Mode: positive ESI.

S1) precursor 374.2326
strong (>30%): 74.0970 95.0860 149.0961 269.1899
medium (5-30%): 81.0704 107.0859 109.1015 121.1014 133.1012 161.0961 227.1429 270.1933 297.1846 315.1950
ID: Composition C22H32NO4+; not identified further. (p = 0.99). tR 7.8 min.
Peaks: 315.1950 = C20H27O3+ (C2H5NO lost); 297.1846 = C20H25O2+ (C2H7NO2 lost); 269.1899 = C19H25O+; 227.1429 = C16H19O+; 161.0961 = C11H13O+; 109.1015 = C8H13+; 107.0859 = C8H11+; 95.0860 = C7H11+; 81.0704 = C6H9+; 74.0970 = C4H12N+

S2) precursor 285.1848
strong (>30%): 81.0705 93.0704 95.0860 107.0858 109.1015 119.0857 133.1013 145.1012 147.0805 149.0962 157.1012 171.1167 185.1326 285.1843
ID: Composition C19H25O2+; not identified further. (p = 1.00). tR 7.8 min.
Peaks: 285.1843 = C19H25O2+ (precursor); 185.1326 = C14H17+; 171.1167 = C13H15+; 157.1012 = C12H13+; 147.0805 = C10H11O+; 119.0857 = C9H11+; 109.1015 = C8H13+; 107.0858 = C8H11+; 95.0860 = C7H11+; 93.0704 = C7H9+; 81.0705 = C6H9+

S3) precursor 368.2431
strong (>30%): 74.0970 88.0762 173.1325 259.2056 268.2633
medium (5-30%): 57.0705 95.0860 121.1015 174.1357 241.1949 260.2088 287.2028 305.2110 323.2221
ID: Composition C20H34NO5+; not identified further. (p = 0.98). tR 7.8 min.
Peaks: 323.2221 = C19H31O4+ (CH3NO lost); 305.2110 = C19H29O3+ (CH5NO2 lost); 268.2633 = C17H34NO+ (C3O4 lost); 259.2056 = C18H27O+; 241.1949 = C18H25+; 95.0860 = C7H11+; 57.0705 = C4H9+

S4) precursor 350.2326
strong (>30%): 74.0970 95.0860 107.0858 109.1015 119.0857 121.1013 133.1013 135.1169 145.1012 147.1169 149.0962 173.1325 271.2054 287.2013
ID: Composition C20H32NO4+; not identified further. (p = 0.98). tR 7.8 min.
Peaks: 287.2013 = C19H27O2+ (CH5NO2 lost); 271.2054 = C19H27O+ (CH5NO3 lost); 119.0857 = C9H11+; 109.1015 = C8H13+; 107.0858 = C8H11+; 95.0860 = C7H11+

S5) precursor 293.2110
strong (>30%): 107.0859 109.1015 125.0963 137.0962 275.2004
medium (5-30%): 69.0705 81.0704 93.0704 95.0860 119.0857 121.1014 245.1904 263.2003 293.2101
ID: Composition C18H29O3+; not identified further. (p = 1.00). tR 7.8 min.
Peaks: 293.2101 = C18H29O3+ (precursor); 275.2004 = C18H27O2+ (H2O lost); 263.2003 = C17H27O2+ (CH2O lost); 245.1904 = C17H25O+ (CH4O2 lost); 137.0962 = C9H13O+; 125.0963 = C8H13O+; 119.0857 = C9H11+; 109.1015 = C8H13+; 107.0859 = C8H11+; 95.0860 = C7H11+; 93.0704 = C7H9+; 81.0704 = C6H9+; 69.0705 = C5H9+

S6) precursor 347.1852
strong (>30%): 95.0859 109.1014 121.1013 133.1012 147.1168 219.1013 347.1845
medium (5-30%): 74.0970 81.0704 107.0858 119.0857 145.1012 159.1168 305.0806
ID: Composition C20H27O5+; not identified further. Likely class: Prenol lipids. (p = 1.00). tR 7.8 min.
Peaks: 347.1845 = C20H27O5+ (precursor); 219.1013 = C13H15O3+; 119.0857 = C9H11+; 109.1014 = C8H13+; 107.0858 = C8H11+; 95.0859 = C7H11+; 81.0704 = C6H9+

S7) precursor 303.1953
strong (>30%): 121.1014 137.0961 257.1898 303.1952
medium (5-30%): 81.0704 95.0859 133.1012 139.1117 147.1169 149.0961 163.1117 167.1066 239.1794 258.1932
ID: C19H27O3+; most likely C19H26O3 as [M+H]+. No structure assigned. Likely class: Prenol lipids. (p = 0.81). tR 7.8 min.
Ranked candidates for C19H26O3 [M+H]+: CC1(C(=O)O)CCCC2(C)C3=CCC4CC3(CCC12)CC4=O 0.14; CC12CCCC3(COC1=O)C1CCC4CC1(CCC23)CC4=O 0.10; CC12CCCC3(OC1=O)C2CCC12CC(=O)C(CCC13C)C2 0.05; other 0.71
Peaks: 303.1952 = C19H27O3+ (precursor); 257.1898 = C18H25O+ (CH2O2 lost); 239.1794 = C18H23+ (CH2O2 + H2O lost); 167.1066 = C10H15O2+; 163.1117 = C11H15O+; 139.1117 = C9H15O+; 137.0961 = C9H13O+; 95.0859 = C7H11+; 81.0704 = C6H9+

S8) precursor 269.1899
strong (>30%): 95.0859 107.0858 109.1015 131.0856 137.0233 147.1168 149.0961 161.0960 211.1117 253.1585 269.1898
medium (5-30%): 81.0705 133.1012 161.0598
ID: Composition C19H25O+; not identified further. (p = 0.99). tR 7.8 min.
Peaks: 269.1898 = C19H25O+ (precursor); 253.1585 = C18H21O+ (CH4 lost); 211.1117 = C15H15O+ (C4H10 lost); 161.0960 = C11H13O+; 109.1015 = C8H13+; 107.0858 = C8H11+; 95.0859 = C7H11+; 81.0705 = C6H9+

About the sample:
Source given for the study: environmental samples
Instrument: Q Exactive HF
Preparation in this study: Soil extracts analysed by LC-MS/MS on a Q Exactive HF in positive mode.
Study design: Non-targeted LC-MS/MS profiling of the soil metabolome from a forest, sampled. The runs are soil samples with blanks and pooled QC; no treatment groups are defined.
This injection: method: positive mode LC-MS/MS, Q Exactive HF; setting: forest; material: forest soil
Data set: Tuebingen Forest Soil Meta-Metabolome
Repository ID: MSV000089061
